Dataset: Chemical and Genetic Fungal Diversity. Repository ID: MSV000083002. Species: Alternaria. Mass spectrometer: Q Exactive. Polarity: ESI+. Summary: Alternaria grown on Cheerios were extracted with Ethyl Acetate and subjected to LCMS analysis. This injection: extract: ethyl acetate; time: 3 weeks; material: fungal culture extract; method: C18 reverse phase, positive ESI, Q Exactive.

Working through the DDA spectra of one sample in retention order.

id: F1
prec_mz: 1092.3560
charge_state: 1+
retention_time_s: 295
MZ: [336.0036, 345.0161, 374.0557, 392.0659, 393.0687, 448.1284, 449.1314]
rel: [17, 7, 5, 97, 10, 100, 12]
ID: Not annotated.

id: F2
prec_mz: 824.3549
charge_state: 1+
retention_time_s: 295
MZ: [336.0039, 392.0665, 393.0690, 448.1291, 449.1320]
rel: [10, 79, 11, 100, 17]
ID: No annotation.

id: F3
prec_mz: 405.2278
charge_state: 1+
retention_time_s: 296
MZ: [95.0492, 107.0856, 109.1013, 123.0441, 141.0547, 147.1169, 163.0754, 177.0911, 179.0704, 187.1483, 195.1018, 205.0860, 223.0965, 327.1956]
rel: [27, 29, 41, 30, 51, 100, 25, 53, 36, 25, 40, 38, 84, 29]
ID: Likely formula C23H32O6 ([M+H]+, ion C23H33O6+).
Assigned peaks: 95.0492 C6H7O+; 107.0856 C8H11+; 109.1013 C8H13+; 123.0441 C7H7O2+; 141.0547 C7H9O3+; 147.1169 C11H15+; 163.0754 C10H11O2+; 177.0911 C11H13O2+; 179.0704 C10H11O3+; 187.1483 C14H19+; 195.1018 C11H15O3+; 205.0860 C12H13O3+; 223.0965 C12H15O4+; 327.1956 C21H27O3+ (C2H6O3 lost)

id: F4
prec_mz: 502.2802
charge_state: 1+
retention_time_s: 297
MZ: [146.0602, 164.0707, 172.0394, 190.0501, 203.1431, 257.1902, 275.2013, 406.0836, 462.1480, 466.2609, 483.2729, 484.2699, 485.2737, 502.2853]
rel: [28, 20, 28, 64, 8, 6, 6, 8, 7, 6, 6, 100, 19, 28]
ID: The ion is C28H40NO7+.
Assigned peaks: 146.0602 C9H8NO+; 164.0707 C9H10NO2+; 172.0394 C10H6NO2+; 190.0501 C10H8NO3+; 203.1431 C14H19O+; 257.1902 C18H25O+; 275.2013 C18H27O2+; 484.2699 C28H38NO6+ (H2O lost); 502.2853 C28H40NO7+ (precursor)

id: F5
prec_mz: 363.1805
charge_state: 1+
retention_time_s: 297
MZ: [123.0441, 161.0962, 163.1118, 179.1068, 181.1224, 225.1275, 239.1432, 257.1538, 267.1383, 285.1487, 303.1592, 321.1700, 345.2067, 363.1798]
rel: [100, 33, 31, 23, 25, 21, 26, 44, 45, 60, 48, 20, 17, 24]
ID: Likely formula C20H26O6 ([M+H]+, ion C20H27O6+).
Assigned peaks: 123.0441 C7H7O2+; 161.0962 C11H13O+; 163.1118 C11H15O+; 179.1068 C11H15O2+; 181.1224 C11H17O2+; 225.1275 C16H17O+; 239.1432 C17H19O+; 257.1538 C17H21O2+; 267.1383 C18H19O2+ (C2H8O4 lost); 285.1487 C18H21O3+ (C2H6O3 lost); 303.1592 C18H23O4+ (C2H4O2 lost); 321.1700 C18H25O5+ (C2H2O lost); 363.1798 C20H27O6+ (precursor)

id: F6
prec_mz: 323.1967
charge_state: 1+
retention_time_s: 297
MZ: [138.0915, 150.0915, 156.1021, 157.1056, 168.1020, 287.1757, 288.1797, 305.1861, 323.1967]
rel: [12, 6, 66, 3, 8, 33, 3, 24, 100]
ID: Ion formula probably C17H27N2O4+.
Assigned peaks: 138.0915 C8H12NO+; 150.0915 C9H12NO+; 156.1021 C8H14NO2+; 168.1020 C9H14NO2+; 287.1757 C17H23N2O2+ (2 H2O lost); 305.1861 C17H25N2O3+ (H2O lost); 323.1967 C17H27N2O4+ (precursor)

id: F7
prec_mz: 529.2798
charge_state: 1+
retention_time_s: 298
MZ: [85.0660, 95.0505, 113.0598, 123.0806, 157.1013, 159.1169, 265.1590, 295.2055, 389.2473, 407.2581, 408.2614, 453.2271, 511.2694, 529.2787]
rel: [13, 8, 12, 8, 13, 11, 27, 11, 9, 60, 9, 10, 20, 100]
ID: The ion is C30H41O8+.
Assigned peaks: 113.0598 C6H9O2+; 123.0806 C8H11O+; 157.1013 C12H13+; 159.1169 C12H15+; 265.1590 C19H21O+; 295.2055 C21H27O+; 389.2473 C27H33O2+; 407.2581 C27H35O3+; 453.2271 C27H33O6+ (C3H8O2 lost); 511.2694 C30H39O7+ (H2O lost); 529.2787 C30H41O8+ (precursor)

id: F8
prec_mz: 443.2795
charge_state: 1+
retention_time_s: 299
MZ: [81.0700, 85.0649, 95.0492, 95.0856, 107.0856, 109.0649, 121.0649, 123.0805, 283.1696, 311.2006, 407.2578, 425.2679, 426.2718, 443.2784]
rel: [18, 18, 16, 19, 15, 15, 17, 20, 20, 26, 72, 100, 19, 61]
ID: The ion is C27H39O5+.
Assigned peaks: 81.0700 C6H9+; 85.0649 C5H9O+; 95.0492 C6H7O+; 95.0856 C7H11+; 107.0856 C8H11+; 109.0649 C7H9O+; 121.0649 C8H9O+; 123.0805 C8H11O+; 283.1696 C19H23O2+; 311.2006 C21H27O2+; 407.2578 C27H35O3+ (2 H2O lost); 425.2679 C27H37O4+ (H2O lost); 443.2784 C27H39O5+ (precursor)

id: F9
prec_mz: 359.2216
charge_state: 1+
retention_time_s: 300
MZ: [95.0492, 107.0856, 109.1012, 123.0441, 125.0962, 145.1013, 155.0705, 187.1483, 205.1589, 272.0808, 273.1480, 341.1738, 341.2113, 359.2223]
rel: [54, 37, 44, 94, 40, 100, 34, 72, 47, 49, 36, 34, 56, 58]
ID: The ion is C22H31O4+.
Assigned peaks: 95.0492 C6H7O+; 107.0856 C8H11+; 109.1012 C8H13+; 123.0441 C7H7O2+; 125.0962 C8H13O+; 145.1013 C11H13+; 155.0705 C8H11O3+; 187.1483 C14H19+; 205.1589 C14H21O+; 273.1480 C17H21O3+ (C5H10O lost); 341.2113 C22H29O3+ (H2O lost); 359.2223 C22H31O4+ (precursor)

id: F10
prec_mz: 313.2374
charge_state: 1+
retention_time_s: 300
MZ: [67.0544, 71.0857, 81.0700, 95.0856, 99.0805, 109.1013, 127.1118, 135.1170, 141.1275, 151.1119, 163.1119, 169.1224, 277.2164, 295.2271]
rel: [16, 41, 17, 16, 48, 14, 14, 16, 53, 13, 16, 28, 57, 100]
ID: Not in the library, but it fragments like FA 18:2;O offset by +15.9949 = +O. (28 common, 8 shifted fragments) That gives C18H32O4 ([M+H]+). Most simply an extra oxygen (hydroxylated or oxidized form), position undetermined. The formula is firmer than the structure.
Assigned peaks: 67.0544 C5H7+; 71.0857 C5H11+; 81.0700 C6H9+; 95.0856 C7H11+; 99.0805 C6H11O+; 109.1013 C8H13+; 127.1118 C8H15O+; 135.1170 C10H15+; 151.1119 C10H15O+; 163.1119 C11H15O+; 169.1224 C10H17O2+; 277.2164 C18H29O2+ (2 H2O lost); 295.2271 C18H31O3+ (H2O lost)

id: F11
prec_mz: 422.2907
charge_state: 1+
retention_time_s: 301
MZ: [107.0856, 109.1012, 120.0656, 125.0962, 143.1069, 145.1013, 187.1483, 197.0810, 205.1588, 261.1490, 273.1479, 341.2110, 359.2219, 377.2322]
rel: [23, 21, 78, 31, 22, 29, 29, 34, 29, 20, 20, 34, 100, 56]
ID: The ion is C24H40NO5+.
Assigned peaks: 107.0856 C8H11+; 109.1012 C8H13+; 125.0962 C8H13O+; 143.1069 C8H15O2+; 145.1013 C11H13+; 187.1483 C14H19+; 197.0810 C10H13O4+; 205.1588 C14H21O+; 261.1490 C16H21O3+; 341.2110 C22H29O3+ (C2H11NO2 lost); 359.2219 C22H31O4+ (C2H9NO lost); 377.2322 C22H33O5+ (C2H7N lost)

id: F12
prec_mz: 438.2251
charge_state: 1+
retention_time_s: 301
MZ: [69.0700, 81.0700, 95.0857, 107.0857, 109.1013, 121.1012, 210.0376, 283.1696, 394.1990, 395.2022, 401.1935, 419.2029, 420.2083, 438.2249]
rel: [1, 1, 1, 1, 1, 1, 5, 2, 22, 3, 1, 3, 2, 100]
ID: Likely formula C24H33NO5 ([M+Na]+, ion C24H33NNaO5+).
Assigned peaks: 69.0700 C5H9+; 81.0700 C6H9+; 95.0857 C7H11+; 107.0857 C8H11+; 109.1013 C8H13+; 210.0376 C7H9NNaO5+; 283.1696 C19H23O2+; 394.1990 C22H29NNaO4+ (C2H4O lost); 438.2249 C24H33NNaO5+ (precursor)

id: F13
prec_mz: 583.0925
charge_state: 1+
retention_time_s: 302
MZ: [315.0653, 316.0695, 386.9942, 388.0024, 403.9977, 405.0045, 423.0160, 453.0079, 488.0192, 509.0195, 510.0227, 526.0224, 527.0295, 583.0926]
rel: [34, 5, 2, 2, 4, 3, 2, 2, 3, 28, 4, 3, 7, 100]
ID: No confident match or formula.

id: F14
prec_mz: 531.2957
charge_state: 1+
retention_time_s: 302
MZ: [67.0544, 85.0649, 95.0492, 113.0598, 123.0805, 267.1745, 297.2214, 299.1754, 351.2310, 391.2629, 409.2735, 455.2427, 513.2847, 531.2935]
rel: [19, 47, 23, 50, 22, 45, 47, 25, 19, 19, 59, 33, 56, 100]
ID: The ion is C30H43O8+.
Assigned peaks: 67.0544 C5H7+; 85.0649 C5H9O+; 95.0492 C6H7O+; 113.0598 C6H9O2+; 123.0805 C8H11O+; 267.1745 C19H23O+; 297.2214 C21H29O+; 351.2310 C24H31O2+; 391.2629 C27H35O2+; 409.2735 C27H37O3+; 455.2427 C27H35O6+ (C3H8O2 lost); 513.2847 C30H41O7+ (H2O lost); 531.2935 C30H43O8+ (precursor)

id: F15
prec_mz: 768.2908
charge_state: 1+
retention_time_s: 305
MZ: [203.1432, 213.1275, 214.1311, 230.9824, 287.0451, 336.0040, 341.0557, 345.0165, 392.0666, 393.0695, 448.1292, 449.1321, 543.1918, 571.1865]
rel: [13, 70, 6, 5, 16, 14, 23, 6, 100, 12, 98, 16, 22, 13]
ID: No annotation.

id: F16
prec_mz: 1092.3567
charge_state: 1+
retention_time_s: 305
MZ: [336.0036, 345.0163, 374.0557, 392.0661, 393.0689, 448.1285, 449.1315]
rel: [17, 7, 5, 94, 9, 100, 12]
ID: Not annotated.

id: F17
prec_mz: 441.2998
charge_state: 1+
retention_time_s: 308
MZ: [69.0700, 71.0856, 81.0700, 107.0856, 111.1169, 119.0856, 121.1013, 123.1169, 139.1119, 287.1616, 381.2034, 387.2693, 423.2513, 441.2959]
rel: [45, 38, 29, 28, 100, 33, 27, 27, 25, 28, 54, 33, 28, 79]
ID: The ion is C28H41O4+.
Assigned peaks: 69.0700 C5H9+; 71.0856 C5H11+; 81.0700 C6H9+; 107.0856 C8H11+; 111.1169 C8H15+; 119.0856 C9H11+; 123.1169 C9H15+; 139.1119 C9H15O+; 387.2693 C28H35O+ (3 H2O lost); 441.2959 C28H41O4+ (precursor)

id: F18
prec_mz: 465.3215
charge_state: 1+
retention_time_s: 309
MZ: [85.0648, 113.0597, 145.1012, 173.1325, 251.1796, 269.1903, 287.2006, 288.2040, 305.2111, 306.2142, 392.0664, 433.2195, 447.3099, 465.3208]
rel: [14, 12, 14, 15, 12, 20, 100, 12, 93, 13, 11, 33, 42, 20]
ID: The ion is C27H45O6+. Class: Steroids and steroid derivatives.
Assigned peaks: 85.0648 C5H9O+; 113.0597 C6H9O2+; 145.1012 C11H13+; 173.1325 C13H17+; 251.1796 C19H23+; 287.2006 C19H27O2+; 305.2111 C19H29O3+; 447.3099 C27H43O5+ (H2O lost); 465.3208 C27H45O6+ (precursor)

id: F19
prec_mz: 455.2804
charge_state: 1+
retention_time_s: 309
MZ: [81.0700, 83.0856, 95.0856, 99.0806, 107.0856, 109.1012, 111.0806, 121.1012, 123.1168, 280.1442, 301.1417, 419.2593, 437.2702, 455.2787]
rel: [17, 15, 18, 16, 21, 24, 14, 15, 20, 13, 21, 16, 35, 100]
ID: The ion is C28H39O5+.
Assigned peaks: 81.0700 C6H9+; 83.0856 C6H11+; 95.0856 C7H11+; 99.0806 C6H11O+; 107.0856 C8H11+; 109.1012 C8H13+; 111.0806 C7H11O+; 123.1168 C9H15+; 419.2593 C28H35O3+ (2 H2O lost); 437.2702 C28H37O4+ (H2O lost); 455.2787 C28H39O5+ (precursor)

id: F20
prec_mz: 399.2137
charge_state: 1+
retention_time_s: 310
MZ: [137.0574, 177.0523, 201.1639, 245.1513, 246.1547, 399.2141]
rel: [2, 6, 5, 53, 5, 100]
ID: Likely formula C22H32O5 ([M+Na]+, ion C22H32NaO5+).
Assigned peaks: 137.0574 C6H10NaO2+; 177.0523 C8H10NaO3+; 201.1639 C15H21+; 245.1513 C14H22NaO2+; 399.2141 C22H32NaO5+ (precursor)

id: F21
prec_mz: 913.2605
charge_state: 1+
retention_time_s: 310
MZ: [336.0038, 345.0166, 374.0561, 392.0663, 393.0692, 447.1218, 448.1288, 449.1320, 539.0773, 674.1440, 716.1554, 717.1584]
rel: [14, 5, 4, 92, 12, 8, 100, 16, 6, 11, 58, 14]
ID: No confident match or formula.

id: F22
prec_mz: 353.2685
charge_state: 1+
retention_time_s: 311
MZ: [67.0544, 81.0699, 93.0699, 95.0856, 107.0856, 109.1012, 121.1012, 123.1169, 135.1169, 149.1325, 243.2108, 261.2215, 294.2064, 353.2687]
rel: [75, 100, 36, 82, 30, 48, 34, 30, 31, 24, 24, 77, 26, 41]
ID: The ion is C21H37O4+.
Assigned peaks: 67.0544 C5H7+; 81.0699 C6H9+; 93.0699 C7H9+; 95.0856 C7H11+; 107.0856 C8H11+; 109.1012 C8H13+; 123.1169 C9H15+; 135.1169 C10H15+; 149.1325 C11H17+; 243.2108 C18H27+; 261.2215 C18H29O+ (C3H8O3 lost); 353.2687 C21H37O4+ (precursor)

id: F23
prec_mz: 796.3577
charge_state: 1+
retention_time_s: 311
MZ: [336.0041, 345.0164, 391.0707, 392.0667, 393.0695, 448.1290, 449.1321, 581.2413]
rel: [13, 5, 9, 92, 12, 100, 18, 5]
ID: No annotation.

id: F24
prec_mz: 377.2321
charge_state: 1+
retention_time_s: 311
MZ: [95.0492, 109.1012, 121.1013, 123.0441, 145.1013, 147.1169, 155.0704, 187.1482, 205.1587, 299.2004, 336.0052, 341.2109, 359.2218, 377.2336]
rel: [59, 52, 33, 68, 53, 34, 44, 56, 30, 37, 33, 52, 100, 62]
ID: The ion is C22H33O5+.
Assigned peaks: 95.0492 C6H7O+; 109.1012 C8H13+; 123.0441 C7H7O2+; 145.1013 C11H13+; 147.1169 C11H15+; 155.0704 C8H11O3+; 187.1482 C14H19+; 205.1587 C14H21O+; 299.2004 C20H27O2+ (C2H6O3 lost); 341.2109 C22H29O3+ (2 H2O lost); 359.2218 C22H31O4+ (H2O lost); 377.2336 C22H33O5+ (precursor)

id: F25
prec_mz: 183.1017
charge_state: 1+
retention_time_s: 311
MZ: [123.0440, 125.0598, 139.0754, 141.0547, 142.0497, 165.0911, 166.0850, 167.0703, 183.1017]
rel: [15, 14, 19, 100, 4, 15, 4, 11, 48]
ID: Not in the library, but it fragments like 2-Methyl-5-(prop-1-en-2-yl)cyclohex-3-enone (C=C(C)C1C=CC(C)C(=O)C1) offset by +31.9898 = +O2. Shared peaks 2, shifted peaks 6. So [M+H]+ of C10H14O3. The link is tentative.
Assigned peaks: 123.0440 C7H7O2+ (C3H8O lost); 125.0598 C7H9O2+ (C3H6O lost); 139.0754 C8H11O2+ (C2H4O lost); 141.0547 C7H9O3+ (C3H6 lost); 165.0911 C10H13O2+ (H2O lost); 183.1017 C10H15O3+ (precursor)

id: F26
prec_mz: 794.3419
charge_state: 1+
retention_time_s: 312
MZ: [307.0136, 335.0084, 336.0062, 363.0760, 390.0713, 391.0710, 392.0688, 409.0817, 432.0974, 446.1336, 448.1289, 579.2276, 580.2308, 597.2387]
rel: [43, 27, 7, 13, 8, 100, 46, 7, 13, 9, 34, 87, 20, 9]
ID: No confident match or formula.

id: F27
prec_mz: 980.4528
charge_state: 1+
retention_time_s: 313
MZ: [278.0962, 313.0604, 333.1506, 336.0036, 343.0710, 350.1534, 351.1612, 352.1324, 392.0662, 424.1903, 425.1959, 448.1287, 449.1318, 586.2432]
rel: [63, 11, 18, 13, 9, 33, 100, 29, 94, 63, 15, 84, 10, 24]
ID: Unknown.

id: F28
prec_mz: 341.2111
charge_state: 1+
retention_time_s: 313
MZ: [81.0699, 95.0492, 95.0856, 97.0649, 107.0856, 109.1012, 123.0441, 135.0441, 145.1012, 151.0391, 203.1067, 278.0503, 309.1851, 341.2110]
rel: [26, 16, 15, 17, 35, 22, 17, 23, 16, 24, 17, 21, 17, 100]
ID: The ion is C22H29O3+.
Assigned peaks: 81.0699 C6H9+; 95.0492 C6H7O+; 95.0856 C7H11+; 97.0649 C6H9O+; 107.0856 C8H11+; 109.1012 C8H13+; 123.0441 C7H7O2+; 135.0441 C8H7O2+; 145.1012 C11H13+; 151.0391 C8H7O3+; 203.1067 C13H15O2+; 309.1851 C21H25O2+ (CH4O lost); 341.2110 C22H29O3+ (precursor)

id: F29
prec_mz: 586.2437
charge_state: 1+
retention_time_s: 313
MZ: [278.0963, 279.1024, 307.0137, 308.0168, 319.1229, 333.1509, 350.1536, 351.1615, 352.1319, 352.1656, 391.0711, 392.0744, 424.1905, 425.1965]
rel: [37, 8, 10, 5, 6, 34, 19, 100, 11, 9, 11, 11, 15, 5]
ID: No annotation.

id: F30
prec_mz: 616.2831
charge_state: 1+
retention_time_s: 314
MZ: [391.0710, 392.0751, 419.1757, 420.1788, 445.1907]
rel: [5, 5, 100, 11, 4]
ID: Not annotated.

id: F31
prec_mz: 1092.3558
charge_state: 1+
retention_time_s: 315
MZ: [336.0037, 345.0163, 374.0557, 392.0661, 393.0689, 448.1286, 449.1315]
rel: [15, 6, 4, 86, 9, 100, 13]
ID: Not annotated.

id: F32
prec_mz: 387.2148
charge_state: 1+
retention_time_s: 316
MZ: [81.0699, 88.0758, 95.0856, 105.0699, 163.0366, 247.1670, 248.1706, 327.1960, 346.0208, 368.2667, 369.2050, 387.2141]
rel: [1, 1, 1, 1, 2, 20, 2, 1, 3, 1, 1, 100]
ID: Likely formula C21H32O5 ([M+Na]+, ion C21H32NaO5+).
Assigned peaks: 81.0699 C6H9+; 95.0856 C7H11+; 105.0699 C8H9+; 163.0366 C7H8NaO3+; 247.1670 C14H24NaO2+; 327.1960 C21H27O3+ (H5NaO2 lost); 369.2050 C21H30NaO4+ (H2O lost); 387.2141 C21H32NaO5+ (precursor)

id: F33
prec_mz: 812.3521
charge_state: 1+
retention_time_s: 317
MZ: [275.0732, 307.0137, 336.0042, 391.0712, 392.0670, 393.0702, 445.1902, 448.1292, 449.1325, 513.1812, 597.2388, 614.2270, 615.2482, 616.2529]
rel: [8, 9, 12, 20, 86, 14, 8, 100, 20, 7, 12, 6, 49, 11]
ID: Unassigned.
